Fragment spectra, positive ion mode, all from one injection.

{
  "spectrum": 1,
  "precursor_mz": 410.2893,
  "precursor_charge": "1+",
  "ms2": [[60.0451,22,"C2H6NO+"],[70.0657,19,"C4H8N+"],[72.0813,9,"C4H10N+"],[116.0706,100,"C5H10NO2+"],[151.0501,6],[169.0427,12],[197.0377,72],[249.1628,11],[251.1792,7],[267.1738,14],[268.1106,15],[269.1898,14],[297.2204,8,"C21H29O+"],[305.2097,9],[321.2203,17,"C23H29O+ (loss of H11NO4)"],[339.2306,15,"C23H31O2+ (loss of H9NO3)"],[375.2541,10],[392.2794,10,"C23H38NO4+ (loss of H2O)"]]
}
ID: Composition C23H40NO5+; not identified further. (p = 0.92). tR 489 s.
Candidates for C23H36O5 [M+NH4]+, with the chance of each: 20,22-dihydrodigoxigenin, CC12CCC(O)CC1CCC1C2CC(O)C2(C)C(C3COC(=O)C3)CCC12O 0.07; CC12CCC(=O)CC1CC(O)C1C2CC(O)C2(C)C(CCCC(=O)O)CCC12 0.03; none of these 0.90

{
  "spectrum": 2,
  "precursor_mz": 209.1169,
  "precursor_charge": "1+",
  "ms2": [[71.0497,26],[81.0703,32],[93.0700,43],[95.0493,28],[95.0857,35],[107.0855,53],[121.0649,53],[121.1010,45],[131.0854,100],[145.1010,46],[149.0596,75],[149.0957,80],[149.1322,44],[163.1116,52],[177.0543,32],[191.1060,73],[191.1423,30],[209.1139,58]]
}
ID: Unassigned. tR 489 s.

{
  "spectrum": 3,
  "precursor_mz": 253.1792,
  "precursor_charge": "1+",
  "ms2": [[69.0704,16,"C5H9+"],[81.0703,44,"C6H9+"],[95.0858,100,"C7H11+"],[107.0857,36,"C8H11+"],[109.1013,76,"C8H13+"],[119.0855,32,"C9H11+"],[121.1011,16,"C9H13+"],[123.1168,21,"C9H15+"],[133.1010,20,"C10H13+"],[135.1167,17,"C10H15+"],[173.1324,23,"C13H17+ (loss of C2H8O3)"],[175.1478,30,"C13H19+ (loss of C2H6O3)"],[189.1635,25,"C14H21+ (loss of CH2O2 + H2O)"],[191.1427,22,"C13H19O+ (loss of C2H6O2)"],[199.1476,16,"C15H19+ (loss of 3 H2O)"],[217.1583,26,"C15H21O+ (loss of 2 H2O)"],[223.1688,59,"C14H23O2+ (loss of CH2O)"],[235.1688,77,"C15H23O2+ (loss of H2O)"]]
}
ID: Ion C15H25O3+, likely [M+H]+ of C15H24O3; structure open. (p = 0.88). tR 490 s.

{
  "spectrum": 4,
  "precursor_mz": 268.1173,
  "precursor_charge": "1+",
  "ms2": [[90.0553,46,"C3H8NO2+"],[137.0595,100,"C8H9O2+"],[179.0700,21,"C10H11O3+ (loss of C3H7NO2)"]]
}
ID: Composition C13H18NO5+; not identified further. Class: Carboxylic acids and derivatives. (p = 1.00). tR 490 s.

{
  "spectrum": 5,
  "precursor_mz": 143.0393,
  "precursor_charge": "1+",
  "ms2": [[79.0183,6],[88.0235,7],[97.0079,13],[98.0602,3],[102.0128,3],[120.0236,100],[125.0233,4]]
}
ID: Unassigned. tR 491 s.

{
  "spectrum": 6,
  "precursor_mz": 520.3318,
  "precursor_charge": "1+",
  "ms2": [[70.0657,3],[84.0813,2],[86.0969,3],[87.0443,7,"C4H7O2+"],[89.0600,100,"C4H9O2+ from *CCOCCO"],[107.0704,6],[116.0706,2],[133.0858,55,"C6H13O3+ from *CCOCCOCCO"],[177.1119,11,"C8H17O4+ from *CCOCCOCCOCCO"]]
}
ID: undecaethylene glycol, C22H46O12, [M+NH4]+, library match (level 2). SMILES OCCOCCOCCOCCOCCOCCOCCOCCOCCOCCOCCO. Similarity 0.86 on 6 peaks. tR 492 s.

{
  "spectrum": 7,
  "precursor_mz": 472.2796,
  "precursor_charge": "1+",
  "ms2": [[72.0813,4,"C4H10N+"],[107.0489,3],[137.0590,2],[206.1172,100,"C12H16NO2+"],[236.1277,7,"C13H18NO3+"],[250.1431,14,"C14H20NO3+"],[277.1898,3],[454.2704,3],[455.2531,35,"C26H35N2O5+ (loss of NH3)"],[472.2797,58,"precursor"]]
}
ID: Ion C26H38N3O5+, likely [M+H]+ of C26H37N3O5; structure open. (p = 0.88). tR 493 s.
Candidates for C26H37N3O5 [M+H]+, with the chance of each: COc1cc(CCC(=O)NCCCCNCCCNC(=O)CCc2ccc(O)cc2)ccc1O (in silico) 0.18; none of these 0.82

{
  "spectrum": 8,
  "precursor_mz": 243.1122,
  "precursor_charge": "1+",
  "ms2": [[70.0657,3],[86.0968,5],[91.0543,4,"C7H7+"],[113.0599,3],[132.1015,2],[152.0577,2],[160.1117,15,"C11H14N+ (loss of C3HNO2)"],[170.0961,8,"C12H12N+ (loss of C2H3NO2)"],[187.1227,100,"C12H15N2+ (loss of C2O2)"],[197.1074,3],[215.1175,72,"C13H15N2O+ (loss of CO)"],[243.1122,9,"precursor"]]
}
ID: Composition C14H15N2O2+; not identified further. (p = 0.99). tR 493 s.

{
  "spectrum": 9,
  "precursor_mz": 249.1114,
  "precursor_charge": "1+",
  "ms2": [[58.0658,3],[95.0859,3,"C7H11+"],[129.0695,3,"C10H9+"],[131.0853,5,"C10H11+"],[157.0647,4,"C11H9O+ (loss of C3H8O3)"],[159.0802,19,"C11H11O+ (loss of C3H6O3)"],[161.0959,6,"C11H13O+ (loss of C3H4O3)"],[171.0801,4,"C12H11O+ (loss of C2H6O3)"],[187.0750,21,"C12H11O2+ (loss of C2H6O2)"],[189.0908,13,"C12H13O2+ (loss of C2H4O2)"],[199.0756,4,"C13H11O2+ (loss of CH6O2)"],[204.0779,8,"C12H12O3+•"],[216.0771,4,"C13H12O3+•"],[219.1009,3,"C13H15O3+ (loss of CH2O)"],[221.1161,5],[231.1009,10,"C14H15O3+ (loss of H2O)"],[231.1384,2],[249.1115,100,"precursor"]]
}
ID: Composition C14H17O4+; not identified further. (p = 1.00). tR 493 s.

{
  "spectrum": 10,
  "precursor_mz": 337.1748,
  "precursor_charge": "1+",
  "ms2": [[81.0702,3],[84.0809,2,"C5H10N+"],[86.0969,4,"C5H12N+"],[120.0808,3,"C8H10N+"],[132.0806,11],[144.1017,10],[178.0860,100,"C10H12NO2+"],[179.0891,2],[213.1270,2],[277.1941,3],[279.1735,2],[319.2059,7]]
}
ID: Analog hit: H-Tyr-Leu-OH | CC(C)CC(NC(=O)C(N)Cc1ccc(O)cc1)C(=O)O | [M+H]+ | delta +42.0106 | +C2H2O. Formula C17H24N2O5, [M+H]+. The scaffold is a hypothesis. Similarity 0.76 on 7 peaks. tR 494 s.

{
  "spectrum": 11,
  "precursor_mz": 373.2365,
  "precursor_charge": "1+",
  "ms2": [[81.0704,16,"C6H9+"],[84.0811,21],[86.0969,20],[93.0701,14,"C7H9+"],[95.0857,13,"C7H11+"],[157.1004,13,"C12H13+"],[181.0492,33,"C9H9O4+"],[197.1319,16,"C15H17+"],[209.1322,16,"C16H17+"],[277.1945,16,"C21H25+ (loss of C2H8O4)"],[281.1891,14,"C20H25O+ (loss of C3H8O3)"],[286.1932,18,"C19H26O2+•"],[295.2054,16,"C21H27O+ (loss of C2H6O3)"],[309.2197,18],[319.2050,53,"C23H27O+ (loss of 3 H2O)"],[337.2153,100,"C23H29O2+ (loss of 2 H2O)"],[355.2254,95,"C23H31O3+ (loss of H2O)"],[373.2359,44,"precursor"]]
}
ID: Level 4: C23H33O4+. tR 494 s.

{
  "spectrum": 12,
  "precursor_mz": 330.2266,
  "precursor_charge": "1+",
  "ms2": [[62.0607,5,"C2H8NO+"],[81.0703,3],[84.0812,3],[102.0915,100,"C5H12NO+"],[123.1168,21,"C9H15+"],[128.1069,4],[129.0545,3],[147.0648,3],[184.1693,2],[330.2268,28,"precursor"]]
}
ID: Ion C17H32NO5+, likely [M+H]+ of C17H31NO5; structure open. Class: Fatty Acyls. (p = 0.89). tR 494 s.
Candidates for C17H31NO5 [M+H]+, with the chance of each: CCOC(=O)CCC(=O)OC1CC(C)(C)N(CCO)C(C)(C)C1 (in silico) 0.20; CCOC(=O)CCC(=O)OC(C)N1C(C)(C)CC(O)CC1(C)C 0.03; none of these 0.77

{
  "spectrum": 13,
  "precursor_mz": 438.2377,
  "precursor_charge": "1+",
  "ms2": [[72.0813,24,"C4H10N+"],[147.0437,73,"C9H7O2+"],[172.1443,3,"C8H18N3O+"],[203.1176,9,"C12H15N2O+"],[204.1016,100,"C12H14NO2+"],[205.1048,2],[218.1171,7],[221.1280,19,"C12H17N2O2+"],[274.1911,9,"C16H24N3O+"],[275.1747,35,"C16H23N2O2+"],[292.2014,94,"C16H26N3O2+"],[293.2045,4],[350.1378,5],[420.2280,2,"C25H30N3O3+ (loss of H2O)"],[421.2105,7],[438.2382,21,"precursor"]]
}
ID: [M+H]+ of C25H31N3O4. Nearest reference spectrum Dicoumaroyl Spermidine, O=C(C=Cc1ccc(O)cc1)NCCCCNCCCNC(=O)C=Cc1ccc(O)cc1; the fit is partial, so an isomer is as likely. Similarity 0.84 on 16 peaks. tR 494 s.

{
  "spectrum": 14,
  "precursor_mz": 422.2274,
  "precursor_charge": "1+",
  "ms2": [[86.0968,33,"C5H12N+"],[98.0602,8,"C5H8NO+"],[116.0706,16,"C5H10NO2+"],[120.0807,5,"C8H10N+"],[143.0812,2],[166.0860,6,"C9H12NO2+"],[183.1489,7,"C10H19N2O+"],[211.1437,100,"C11H19N2O2+"],[229.1543,17,"C11H21N2O3+"],[239.1385,8,"C12H19N2O3+"]]
}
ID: Ion C21H32N3O6+, likely [M+H]+ of C21H31N3O6; structure open. (p = 0.98). tR 495 s.

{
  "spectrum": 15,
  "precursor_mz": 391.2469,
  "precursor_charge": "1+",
  "ms2": [[57.0707,15,"C4H9+"],[70.0658,19],[71.0861,17,"C5H11+"],[93.0701,15,"C7H9+"],[95.0858,16,"C7H11+"],[107.0859,12,"C8H11+"],[149.0231,100,"C8H5O3+"],[209.1322,16,"C16H17+"],[213.1281,15,"C15H17O+"],[268.1815,13,"C19H24O+•"],[277.1590,18,"C20H21O+"],[277.1918,17],[286.1925,22,"C19H26O2+•"],[295.2060,12,"C21H27O+ (loss of C2H8O4)"],[319.2046,64,"C23H27O+ (loss of H8O4)"],[337.2156,95,"C23H29O2+ (loss of 3 H2O)"],[355.2252,51],[373.2359,29,"C23H33O4+ (loss of H2O)"]]
}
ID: Formula only (level 4): ion C23H35O5+; adduct uncertain. tR 495 s.

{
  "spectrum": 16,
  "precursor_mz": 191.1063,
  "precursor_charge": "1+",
  "ms2": [[67.0548,4,"C5H7+"],[79.0547,6,"C6H7+"],[93.0702,7,"C7H9+ (loss of C5H6O2)"],[105.9632,3],[107.0857,7,"C8H11+ (loss of C4H4O2)"],[119.0856,10,"C9H11+ (loss of C3H4O2)"],[121.1012,5,"C9H13+ (loss of C3H2O2)"],[131.0854,20,"C10H11+ (loss of C2H4O2)"],[135.1167,33,"C10H15+ (loss of C2O2)"],[139.9816,3],[145.1010,18,"C11H13+ (loss of CH2O2)"],[146.0597,5],[147.0802,2],[149.0959,15,"C10H13O+ (loss of C2H2O)"],[163.1115,100,"C11H15O+ (loss of CO)"],[167.9763,7],[173.0959,6,"C12H13O+ (loss of H2O)"],[191.1060,33,"precursor"]]
}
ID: Composition C12H15O2+; not identified further. (p = 1.00). tR 496 s.

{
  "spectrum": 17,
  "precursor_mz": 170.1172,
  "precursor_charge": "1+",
  "ms2": [[55.0549,17,"C4H7+"],[67.0548,16,"C5H7+"],[79.0547,16,"C6H7+ (loss of C3H9NO2)"],[83.0859,45,"C6H11+ (loss of C3H5NO2)"],[93.0702,15,"C7H9+ (loss of C2H7NO2)"],[97.0079,12],[97.1014,80,"C7H13+ (loss of C2H3NO2)"],[107.0857,70,"C8H11+ (loss of CH5NO2)"],[124.1121,43,"C8H14N+ (loss of CH2O2)"],[125.0961,90,"C8H13O+ (loss of CH3NO)"],[128.9506,36],[135.0803,47,"C9H11O+ (loss of H2O + NH3)"],[142.1225,45,"C8H16NO+ (loss of CO)"],[146.9611,53],[148.0183,38],[152.1064,11,"C9H14NO+ (loss of H2O)"],[153.0908,24,"C9H13O2+ (loss of NH3)"],[170.1173,100,"precursor"]]
}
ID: Composition C9H16NO2+; not identified further. (p = 0.99). tR 496 s.

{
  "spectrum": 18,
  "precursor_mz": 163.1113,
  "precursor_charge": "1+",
  "ms2": [[79.0547,11,"C6H7+ (loss of C5H8O)"],[81.0702,5,"C6H9+ (loss of C5H6O)"],[91.0545,4,"C7H7+ (loss of C4H8O)"],[93.0701,14,"C7H9+ (loss of C4H6O)"],[100.0247,12],[107.0856,11,"C8H11+ (loss of C3H4O)"],[116.9662,9],[118.0349,14],[119.0856,18,"C9H11+ (loss of C2H4O)"],[121.1012,9,"C9H13+ (loss of C2H2O)"],[131.0489,6],[133.0283,6],[135.0441,6],[135.1166,33,"C10H15+ (loss of CO)"],[136.0755,10],[139.9819,27],[145.1009,11,"C11H13+ (loss of H2O)"],[163.1113,100,"precursor"]]
}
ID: Composition C11H15O+; not identified further. (p = 1.00). tR 496 s.

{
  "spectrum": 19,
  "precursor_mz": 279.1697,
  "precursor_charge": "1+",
  "ms2": [[57.0706,5,"C4H9+"],[86.0968,100,"C5H12N+"],[120.0808,20,"C8H10N+"],[149.0231,45,"C8H5O3+"],[166.0860,11,"C9H12NO2+"],[177.0541,3]]
}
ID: Ion C15H23N2O3+, likely [M+H]+ of C15H22N2O3; structure open. (p = 0.99). tR 497 s.
Candidates for C15H22N2O3 [M+H]+, with the chance of each: H-Ile-Phe, CCC(C)C(N)C(=O)NC(Cc1ccccc1)C(=O)O 0.17; H-Leu-Phe-OH, CC(C)CC(N)C(=O)NC(Cc1ccccc1)C(=O)O 0.06; none of these 0.77

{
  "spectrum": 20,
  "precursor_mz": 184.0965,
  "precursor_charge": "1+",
  "ms2": [[110.0602,8,"C6H8NO+ (loss of C3H6O2)"],[122.0965,5,"C8H12N+ (loss of CH2O3)"],[124.0757,77,"C7H10NO+ (loss of C2H4O2)"],[125.0788,2],[138.0912,20,"C8H12NO+ (loss of CH2O2)"],[156.1017,3],[166.0860,29,"C9H12NO2+ (loss of H2O)"],[184.0966,100,"precursor"]]
}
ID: Ion C9H14NO3+, likely [M+H]+ of C9H13NO3; structure open. (p = 0.92). tR 497 s.
Candidates for C9H13NO3 [M+H]+, with the chance of each: CC1(C)OC(=O)C2C(=O)NCCC21 0.07; O=C(O)CC12CCCN1C(=O)CC2 (in silico) 0.04; none of these 0.89

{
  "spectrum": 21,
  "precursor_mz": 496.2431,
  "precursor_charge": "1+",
  "ms2": [[72.0813,4,"C4H10N+"],[112.1122,4,"C7H14N+"],[149.0596,14,"C9H9O2+"],[175.0386,5,"C10H7O3+"],[209.0806,3],[225.0752,19,"C11H13O5+"],[325.1063,22,"C19H17O5+"],[350.1011,5,"C20H16NO5+"],[351.0856,14,"C20H15O6+"],[382.1641,5,"C22H24NO5+"],[407.1593,6,"C23H23N2O5+ (loss of C4H11NO)"],[408.1434,76,"C23H22NO6+ (loss of C4H12N2)"],[409.1448,3],[422.1577,3],[425.1694,6,"C23H25N2O6+ (loss of C4H9N)"],[478.2329,13,"C27H32N3O5+ (loss of H2O)"],[479.2167,11,"C27H31N2O6+ (loss of NH3)"],[496.2433,100,"precursor"]]
}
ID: Ion C27H34N3O6+, likely [M+H]+ of C27H33N3O6; structure open. (p = 0.94). tR 497 s.
Candidates for C27H33N3O6 [M+H]+, with the chance of each: COc1ccc2cc1Oc1cc(cc(OC)c1O)C=CC(=O)NCCCCNCCCNC(=O)C=C2 0.07; COc1cc2ccc1Oc1cc(cc(OC)c1O)C=CC(=O)NCCCCNCCCNC(=O)C=C2 (in silico) 0.05; COc1c2ccc(c1OC)Oc1cc(ccc1O)C=CC(=O)NCCCNCCCCNC(=O)C=C2 0.04; none of these 0.84

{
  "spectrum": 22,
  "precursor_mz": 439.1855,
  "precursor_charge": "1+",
  "ms2": [[72.0813,31,"C4H10N+"],[98.0603,2],[169.0971,3],[201.0543,100,"C12H9O3+"],[244.0598,3],[256.0599,73,"C14H10NO4+"],[291.0646,6,"C18H11O4+"],[298.1068,43,"C17H16NO4+"],[309.1117,3],[315.1333,7,"C17H19N2O4+"],[323.0906,55,"C19H15O5+"],[352.1169,3],[394.1642,10,"C23H24NO5+ (loss of CH3NO)"],[422.1590,77,"C24H24NO6+ (loss of NH3)"],[423.1622,3],[439.1855,47,"precursor"]]
}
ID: Best ion formula, uncertain: C24H27N2O6+. (p = 0.88). tR 499 s.

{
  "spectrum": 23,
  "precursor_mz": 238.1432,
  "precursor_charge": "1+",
  "ms2": [[57.0705,7,"C4H9+"],[70.0656,5,"C4H8N+"],[85.0653,3],[90.0553,2],[127.0752,2],[138.0547,4,"C7H8NO2+"],[154.0860,36,"C8H12NO2+ (loss of C5H8O)"],[193.1221,4,"C12H17O2+ (loss of CH3NO)"],[195.1377,3],[209.1170,2],[220.1327,6,"C13H18NO2+ (loss of H2O)"],[221.1168,92,"C13H17O3+ (loss of NH3)"],[238.1432,100,"precursor"]]
}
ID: Composition C13H20NO3+; not identified further. (p = 1.00). tR 499 s.

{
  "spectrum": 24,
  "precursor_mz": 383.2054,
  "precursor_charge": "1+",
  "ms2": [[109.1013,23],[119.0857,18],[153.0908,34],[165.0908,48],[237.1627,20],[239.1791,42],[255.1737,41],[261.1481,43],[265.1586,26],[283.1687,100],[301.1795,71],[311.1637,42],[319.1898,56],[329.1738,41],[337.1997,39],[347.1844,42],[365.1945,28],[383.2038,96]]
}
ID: Unknown. tR 499 s.

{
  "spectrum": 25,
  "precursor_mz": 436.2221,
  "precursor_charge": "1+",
  "ms2": [[72.0813,9,"C4H10N+"],[84.0812,3],[155.1173,3],[172.1440,3],[265.0856,17,"C17H13O3+"],[290.0800,6,"C18H12NO3+"],[291.0641,15,"C18H11O4+"],[293.0798,4],[347.1385,12,"C21H19N2O3+ (loss of C4H11NO)"],[348.1222,100,"C21H18NO4+ (loss of C4H12N2)"],[349.1251,4],[362.1380,6,"C22H20NO4+ (loss of C3H10N2)"],[365.1486,7,"C21H21N2O4+ (loss of C4H9N)"],[380.1479,3],[418.2117,11,"C25H28N3O3+ (loss of H2O)"],[419.1957,71,"C25H27N2O4+ (loss of NH3)"],[420.1989,4],[436.2225,93,"precursor"]]
}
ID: Ion C25H30N3O4+, likely [M+H]+ of C25H29N3O4; structure open. (p = 0.88). tR 499 s.
Candidates for C25H29N3O4 [M+H]+, with the chance of each: Cadabicine, O=C1C=Cc2ccc(O)c(c2)Oc2ccc(cc2)C=CC(=O)NCCCNCCCCN1 0.21; O=C1C=Cc2ccc(cc2)Oc2cc(ccc2O)C=CC(=O)NCCCNCCCCN1 (in silico) 0.08; none of these 0.71

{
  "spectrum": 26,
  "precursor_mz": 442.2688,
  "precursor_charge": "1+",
  "ms2": [[70.0658,9,"C4H8N+"],[72.0813,13,"C4H10N+"],[86.0968,16,"C5H12N+"],[116.0706,7,"C5H10NO2+"],[120.0807,10,"C8H10N+"],[137.0597,6,"C8H9O2+"],[145.0284,6,"C9H5O2+"],[149.0600,5,"C9H9O2+"],[177.0544,88,"C10H9O3+"],[206.1172,100,"C12H16NO2+"],[220.1328,12,"C13H18NO2+"],[233.1649,5,"C14H21N2O+"],[248.1265,8],[250.1441,11,"C14H20NO3+"],[265.1551,5,"C14H21N2O3+"],[267.1698,28,"C14H23N2O3+"],[425.2429,34,"C25H33N2O4+ (loss of NH3)"],[442.2696,66,"precursor"]]
}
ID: Best ion formula, uncertain: C25H36N3O4+. (p = 0.78). tR 500 s.

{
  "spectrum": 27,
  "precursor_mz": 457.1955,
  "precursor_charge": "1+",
  "ms2": [[70.0657,24,"C4H8N+"],[72.0813,64,"C4H10N+"],[86.0969,18,"C5H12N+"],[201.0544,54,"C12H9O3+"],[214.0492,11,"C12H8NO3+"],[246.0757,38,"C13H12NO4+"],[256.0598,32,"C14H10NO4+"],[259.0959,59,"C15H15O4+"],[288.1224,55,"C16H18NO4+"],[298.1068,21,"C17H16NO4+"],[305.1494,20,"C16H21N2O4+"],[316.1168,33,"C17H18NO5+"],[323.0908,75,"C19H15O5+"],[333.1445,18,"C17H21N2O5+"],[352.1174,12,"C20H18NO5+"],[422.1592,100,"C24H24NO6+ (loss of H2O + NH3)"],[439.1858,67,"C24H27N2O6+ (loss of H2O)"],[457.1938,16,"precursor"]]
}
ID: Ion C24H29N2O7+, likely [M+H]+ of C24H28N2O7; structure open. (p = 0.79). tR 500 s.

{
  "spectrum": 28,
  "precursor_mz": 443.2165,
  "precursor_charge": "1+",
  "ms2": [[70.0657,3],[72.0813,7,"C4H10N+"],[86.0968,6,"C5H12N+"],[115.0865,4],[116.0706,3],[137.0594,5,"C8H9O2+"],[145.0281,10,"C9H5O2+"],[177.0544,100,"C10H9O3+"],[178.0586,2],[206.1171,5,"C12H16NO2+"],[207.1209,3],[248.1274,9,"C14H18NO3+"],[250.1433,13,"C14H20NO3+"],[265.1546,5,"C14H21N2O3+"],[267.1698,29,"C14H23N2O3+"]]
}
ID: Composition C24H31N2O6+; not identified further. (p = 0.95). tR 500 s.

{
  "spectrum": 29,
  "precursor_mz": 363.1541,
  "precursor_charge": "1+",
  "ms2": [[72.0814,2],[136.0753,2],[152.0704,15,"C8H10NO2+"],[166.0860,32,"C9H12NO2+"],[182.0809,2],[194.0810,100,"C10H12NO3+"],[195.0873,3],[275.1384,10,"C15H19N2O3+ (loss of C3H4O3)"],[303.1332,13,"C16H19N2O4+ (loss of C2H4O2)"],[317.1488,3],[345.1434,4]]
}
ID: Best ion formula, uncertain: C18H23N2O6+. (p = 0.50). tR 501 s.

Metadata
Sample origin: Mus musculus
Treatment: high-fat diet
Dataset: The effect of Hyperoside in High-fat Fed mus on Metabolism
